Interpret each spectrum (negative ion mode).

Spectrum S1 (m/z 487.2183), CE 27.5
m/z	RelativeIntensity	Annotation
59.0137	1.00	C2H3O2-
71.0138	0.24	C3H3O2-
73.0294	0.30	C3H5O2-
83.0137	0.09	C4H3O2-
89.0244	0.08	C3H5O3-
96.9600	0.16
101.0243	0.38	C4H5O3-
113.0245	0.10	C5H5O3-
161.0456	0.11	C6H9O5-
165.0919	0.15
Result: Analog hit: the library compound | CC(C=CC1(O)C2(C)COC1(C)CC(OC1OC(CO)C(O)C(O)C1O)C2)=CC(=O)O | [M-H]- | delta +44.0262 | +C2H4O. Formula C23H36O11, [M-H]-. Treat the relationship as a lead only.

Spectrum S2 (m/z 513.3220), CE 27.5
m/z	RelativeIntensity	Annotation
59.0138	0.03
97.0659	0.15	C6H9O-
391.2637	0.12
419.2953	0.05	C29H39O2-
433.2751	0.04
449.3063	0.23	C30H41O3-
495.3111	1.00	C31H43O5-
496.3147	0.08
513.3221	0.96	C31H45O6- precursor
Result: Composition C31H45O6-; not identified further.

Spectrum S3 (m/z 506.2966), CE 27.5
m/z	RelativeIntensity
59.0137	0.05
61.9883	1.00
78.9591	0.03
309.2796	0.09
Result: No confident match or formula.

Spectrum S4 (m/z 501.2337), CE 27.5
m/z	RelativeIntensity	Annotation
59.0138	1.00	C2H3O2-
71.0137	0.09	C3H3O2-
85.0293	0.04
89.0246	0.06	C3H5O3-
96.9598	0.04
101.0243	0.05	C4H5O3-
113.0244	0.06	C5H5O3-
119.0350	0.03
130.0874	0.04
161.0458	0.03
Result: Ion C24H37O11-, likely [M-H]- of C24H38O11; structure open. Class: Prenol lipids.

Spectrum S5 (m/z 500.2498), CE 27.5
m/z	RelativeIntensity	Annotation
59.0138	0.06	C2H3O2-
71.0138	0.05	C3H3O2-
130.0873	1.00	C6H12NO2-
133.0506	0.13	C5H9O4-
172.0978	0.05	C8H14NO3-
500.2499	0.78	C24H38NO10- precursor
Result: Ion C24H38NO10-, likely [M-H]- of C24H39NO10; structure open.

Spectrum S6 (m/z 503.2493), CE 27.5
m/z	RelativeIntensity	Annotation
59.0138	0.23	C2H3O2-
71.0138	0.41	C3H3O2-
73.0294	0.15	C3H5O2-
85.0294	0.19	C4H5O2-
89.0244	0.15	C3H5O3-
101.0244	0.30	C4H5O3-
113.0244	0.15	C5H5O3-
161.0454	0.12	C6H9O5-
371.2070	0.34
503.2495	1.00	C24H39O11- precursor
Result: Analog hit: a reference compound | CC1(C)C2CC=C(COC3OC(COC4OCC(O)(CO)C4O)C(O)C(O)C3O)C1C2 | [M-H]- | delta +58.0419 | +C3H6O. That gives C24H40O11 ([M-H]-).

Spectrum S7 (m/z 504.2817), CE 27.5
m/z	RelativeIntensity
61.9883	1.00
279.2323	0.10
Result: Unassigned.

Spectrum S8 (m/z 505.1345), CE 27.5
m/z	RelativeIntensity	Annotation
85.0295	0.21	C4H5O2-
93.0346	0.45	C6H5O-
134.0373	0.53	C8H6O2-•
137.0244	1.00	C7H5O3-
193.0505	0.45	C10H9O4-
209.0665	0.29	C7H13O7-
311.0775	0.20	C14H15O8-
329.0876	0.53	C14H17O9-
367.1031	0.33	C17H19O9-
385.1138	0.45	C17H21O10-
Result: Ion C24H25O12-, likely [M-H]- of C24H26O12; structure open.

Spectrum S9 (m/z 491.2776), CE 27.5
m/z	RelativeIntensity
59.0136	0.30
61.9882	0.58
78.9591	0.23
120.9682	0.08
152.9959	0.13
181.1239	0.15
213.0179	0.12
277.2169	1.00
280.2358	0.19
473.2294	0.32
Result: Unassigned.

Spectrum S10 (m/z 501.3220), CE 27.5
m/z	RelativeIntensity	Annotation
437.3057	0.08	C29H41O3-
438.3088	0.01
439.3213	0.21	C29H43O3-
440.3255	0.02
501.3220	1.00	C30H45O6- precursor
Result: Composition C30H45O6-; not identified further. Class: Prenol lipids.

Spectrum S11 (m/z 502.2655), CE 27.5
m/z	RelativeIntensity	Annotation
59.0138	0.09	C2H3O2-
71.0138	0.05	C3H3O2-
89.0244	0.03
101.0242	0.03
130.0873	0.89	C6H12NO2-
502.2653	1.00	C24H40NO10- precursor
Result: Ion C24H40NO10-, likely [M-H]- of C24H41NO10; structure open.

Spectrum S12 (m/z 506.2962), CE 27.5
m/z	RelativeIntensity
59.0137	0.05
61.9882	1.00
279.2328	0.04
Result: No confident match or formula.

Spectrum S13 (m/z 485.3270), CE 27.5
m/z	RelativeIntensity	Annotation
61.9883	0.02
96.9601	0.01
293.2112	0.02
357.2793	0.07
407.2966	0.04	C28H39O2-
423.3273	0.22	C29H43O2-
424.3311	0.02
439.3208	0.10
441.3371	0.05	C29H45O3-
485.3274	1.00	C30H45O5- precursor
Result: Composition C30H45O5-; not identified further. Class: Prenol lipids.

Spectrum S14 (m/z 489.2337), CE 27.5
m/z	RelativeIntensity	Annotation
59.0137	1.00	C2H3O2-
Result: Composition C23H37O11-; not identified further.

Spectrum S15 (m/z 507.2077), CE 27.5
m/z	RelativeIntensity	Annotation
59.0137	0.71	C2H3O2-
71.0138	0.56	C3H3O2-
73.0294	0.23	C3H5O2-
89.0244	1.00	C3H5O3-
99.0087	0.45	C4H3O3-
101.0244	0.37	C4H5O3-
149.0454	0.73	C5H9O5-
151.1127	0.41	C10H15O-
195.1024	0.55	C11H15O3-
507.2090	0.24	C22H35O13- precursor
Result: Ion C22H35O13-, likely [M-H]- of C22H36O13; structure open.

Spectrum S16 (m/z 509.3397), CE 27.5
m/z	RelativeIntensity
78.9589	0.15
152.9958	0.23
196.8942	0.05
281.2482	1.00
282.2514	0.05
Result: No confident match or formula.

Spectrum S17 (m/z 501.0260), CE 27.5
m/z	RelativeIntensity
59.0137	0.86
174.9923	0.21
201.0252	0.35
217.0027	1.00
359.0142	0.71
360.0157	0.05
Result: Unassigned.

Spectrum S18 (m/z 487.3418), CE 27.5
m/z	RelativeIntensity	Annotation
223.2063	0.01	C15H27O-
338.2210	0.02
399.3631	0.03	C28H47O-
425.3418	0.02
443.3527	0.35	C29H47O3-
444.3558	0.04
469.3310	0.02
487.3425	1.00	C30H47O5- precursor
Result: Composition C30H47O5-; not identified further.

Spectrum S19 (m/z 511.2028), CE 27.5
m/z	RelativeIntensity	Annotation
59.0138	0.47	C2H3O2-
71.0138	0.31	C3H3O2-
85.0295	0.21	C4H5O2-
89.0244	0.23	C3H5O3-
101.0244	0.19	C4H5O3-
139.0765	0.15	C8H11O2-
191.0558	0.17	C7H11O6-
209.0664	0.09	C7H13O7-
319.1394	1.00	C14H23O8-
511.2025	0.78	C21H35O14- precursor
Result: Tentative composition C21H35O14-.

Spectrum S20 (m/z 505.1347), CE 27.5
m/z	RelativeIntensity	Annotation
65.0032	0.07	C4HO-
107.0138	0.13
108.0218	0.06
134.0373	0.21	C8H6O2-•
137.0242	0.07	C7H5O3-
149.0607	0.13	C9H9O2-
151.0036	0.40
164.0113	0.06
301.0714	1.00	C16H13O6-
505.1300	0.16
Result: Ion C24H25O12-, likely [M-H]- of C24H26O12; structure open.

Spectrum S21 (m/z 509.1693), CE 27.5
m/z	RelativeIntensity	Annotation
59.0137	0.05	C2H3O2-
79.9573	0.39
80.9651	0.08	HO3S-
95.9523	0.07
96.9600	0.54	HO4S-
111.0087	0.07	C5H3O3-
238.9863	0.10	C6H7O8S-
241.0022	0.16	C6H9O8S-
256.9970	0.26	C6H9O9S-
509.1681	1.00	C21H33O12S- precursor
Result: Ion C21H33O12S-, likely [M-H]- of C21H34O12S; structure open.

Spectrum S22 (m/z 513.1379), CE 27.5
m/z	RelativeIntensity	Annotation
59.0138	0.25	C2H3O2-
71.0138	0.14	C3H3O2-
89.0245	0.21	C3H5O3-
96.9601	0.14
101.0244	0.16	C4H5O3-
123.0453	0.16	C7H7O2-
135.0453	0.35	C8H7O2-
153.0558	0.26	C8H9O3-
315.1084	1.00	C14H19O8-
477.1612	0.37	C20H29O13-
Result: Ion C20H30ClO13-, likely [M+Cl]- of C20H30O13; structure open.
Chance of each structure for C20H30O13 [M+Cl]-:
- Scroside D, OCC1OC(OC2C(O)C(CO)OC(OCCc3ccc(O)c(O)c3)C2O)C(O)C(O)C1O 0.21
- something else 0.79

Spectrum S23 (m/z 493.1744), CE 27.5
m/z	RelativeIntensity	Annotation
79.9573	0.17
80.9651	0.09	HO3S-
96.9600	0.50	HO4S-
111.0087	0.08	C5H3O3-
129.0193	0.05	C5H5O4-
138.9706	0.04	C2H3O5S-
238.9863	0.14	C6H7O8S-
241.0021	0.09	C6H9O8S-
256.9970	0.31	C6H9O9S-
493.1744	1.00	C21H33O11S- precursor
Result: Ion C21H33O11S-, likely [M-H]- of C21H34O11S; structure open.

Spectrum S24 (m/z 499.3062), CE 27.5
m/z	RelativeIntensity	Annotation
379.2628	0.01
409.3109	0.37	C28H41O2-
410.3136	0.03
411.3248	0.01
453.3004	0.12
454.3042	0.02
455.3161	0.06	C29H43O4-
499.3057	1.00	C30H43O6- precursor
Result: Composition C30H43O6-; not identified further.

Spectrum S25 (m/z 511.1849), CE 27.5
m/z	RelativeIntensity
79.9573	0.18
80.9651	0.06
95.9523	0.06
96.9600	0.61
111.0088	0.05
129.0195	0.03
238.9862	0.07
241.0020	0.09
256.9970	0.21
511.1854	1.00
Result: No annotation.

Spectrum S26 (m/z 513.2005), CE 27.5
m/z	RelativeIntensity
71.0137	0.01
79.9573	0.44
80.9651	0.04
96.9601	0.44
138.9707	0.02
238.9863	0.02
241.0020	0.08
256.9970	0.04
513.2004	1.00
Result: Unknown.

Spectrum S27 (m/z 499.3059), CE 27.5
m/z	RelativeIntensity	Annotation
59.0137	0.01	C2H3O2-
70.0920	0.01
271.2267	0.01
391.3003	0.01
437.3058	0.32	C29H41O3-
438.3087	0.03
499.3061	1.00	C30H43O6- precursor
Result: Composition C30H43O6-; not identified further. Class: Prenol lipids.

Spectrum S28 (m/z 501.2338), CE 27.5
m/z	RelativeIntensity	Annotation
59.0138	0.09	C2H3O2-
71.0137	0.10	C3H3O2-
75.0087	0.13	C2H3O3-
85.0294	0.12	C4H5O2-
99.0087	0.07	C4H3O3-
99.0451	0.05	C5H7O2-
113.0244	0.14	C5H5O3-
249.0610	0.14
251.1649	0.34	C15H23O3-
501.2336	1.00	C24H37O11- precursor
Result: Composition C24H37O11-; not identified further.

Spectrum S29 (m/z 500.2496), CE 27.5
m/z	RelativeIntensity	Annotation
59.0137	0.06	C2H3O2-
71.0137	0.03
130.0873	1.00	C6H12NO2-
172.0977	0.04
500.2499	0.80	C24H38NO10- precursor
Result: Ion C24H38NO10-, likely [M-H]- of C24H39NO10; structure open.

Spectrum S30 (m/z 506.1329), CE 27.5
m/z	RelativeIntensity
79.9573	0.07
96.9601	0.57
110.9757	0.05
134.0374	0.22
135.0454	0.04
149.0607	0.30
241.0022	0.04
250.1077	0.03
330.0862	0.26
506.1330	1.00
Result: No confident match or formula.

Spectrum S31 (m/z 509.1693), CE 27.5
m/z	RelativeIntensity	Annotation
79.9573	0.39
80.9651	0.09	HO3S-
95.9521	0.06
96.9600	0.46	HO4S-
111.0086	0.09	C5H3O3-
129.0193	0.05	C5H5O4-
238.9864	0.14	C6H7O8S-
241.0019	0.07	C6H9O8S-
256.9969	0.37	C6H9O9S-
509.1689	1.00	C21H33O12S- precursor
Result: Ion C21H33O12S-, likely [M-H]- of C21H34O12S; structure open.

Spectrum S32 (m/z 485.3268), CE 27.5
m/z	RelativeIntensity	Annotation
60.9929	0.03	CHO3-
99.0450	0.02	C5H7O2-
407.2963	0.02	C28H39O2-
409.3092	0.01
411.3263	0.02
421.3113	0.02	C29H41O2-
423.3265	0.06	C29H43O2-
439.3216	0.02	C29H43O3-
441.3366	0.03
485.3269	1.00	C30H45O5- precursor
Result: Composition C30H45O5-; not identified further. Class: Prenol lipids.

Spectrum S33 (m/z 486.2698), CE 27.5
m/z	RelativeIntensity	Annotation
59.0137	0.09	C2H3O2-
71.0138	0.05	C3H3O2-
130.0873	1.00	C6H12NO2-
486.2703	0.91	C24H40NO9- precursor
Result: Ion C24H40NO9-, likely [M-H]- of C24H41NO9; structure open. Class: Carboxylic acids and derivatives.

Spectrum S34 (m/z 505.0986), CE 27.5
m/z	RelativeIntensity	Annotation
151.0036	0.08
178.9985	0.04
243.0295	0.11	C13H7O5-
255.0296	0.25
271.0244	0.57
272.0294	0.04
300.0272	1.00	C15H8O7-•
301.0343	0.28
463.0877	0.05
505.0979	0.68	C23H21O13- precursor
Result: [M-H]-, C23H22O13, CC(=O)OCC1OC(Oc2c(-c3ccc(O)c(O)c3)oc3cc(O)cc(O)c3c2=O)C(O)C(O)C1O, Quercetin-3-O-glucosyl-6''-acetate [level 2] Stereochemistry is not determined. Compound class: Phenylpropanoids and polyketides > Flavonoids.

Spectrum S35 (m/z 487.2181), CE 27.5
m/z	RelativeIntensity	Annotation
59.0137	1.00	C2H3O2-
61.9883	0.10
71.0137	0.05	C3H3O2-
73.0294	0.03
96.9600	0.10
101.0243	0.03
153.0921	0.05	C9H13O2-
165.0917	0.04
205.1235	0.04
223.1336	0.31	C13H19O3-
Result: Composition C23H35O11-; not identified further.

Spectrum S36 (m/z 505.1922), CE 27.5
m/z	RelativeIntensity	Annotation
59.0137	0.92	C2H3O2-
71.0138	0.64	C3H3O2-
73.0294	0.28	C3H5O2-
89.0244	1.00	C3H5O3-
96.9601	0.26
99.0087	0.31	C4H3O3-
101.0244	0.46	C4H5O3-
131.0349	0.17	C5H7O4-
149.0455	0.57	C5H9O5-
445.1711	0.92	C20H29O11-
Result: Composition C22H33O13-; not identified further. Class: Organooxygen compounds.

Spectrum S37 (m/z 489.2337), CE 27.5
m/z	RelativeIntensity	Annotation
59.0137	1.00	C2H3O2-
Result: Composition C23H37O11-; not identified further.

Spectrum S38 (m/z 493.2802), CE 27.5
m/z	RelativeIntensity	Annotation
133.0294	0.21	C8H5O2-
135.0453	0.05	C8H7O2-
161.0243	1.00	C9H5O3-
331.2487	0.14	C18H35O5-
493.2798	0.60	C27H41O8- precursor
Result: Ion C27H41O8-, likely [M-H]- of C27H42O8; structure open.

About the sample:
Source given for the study: Bassia scoparia
Acquired on: Q Exactive
Data set: Reference metabolome of Bassia scoparia, several tissues, redundant spectra removed
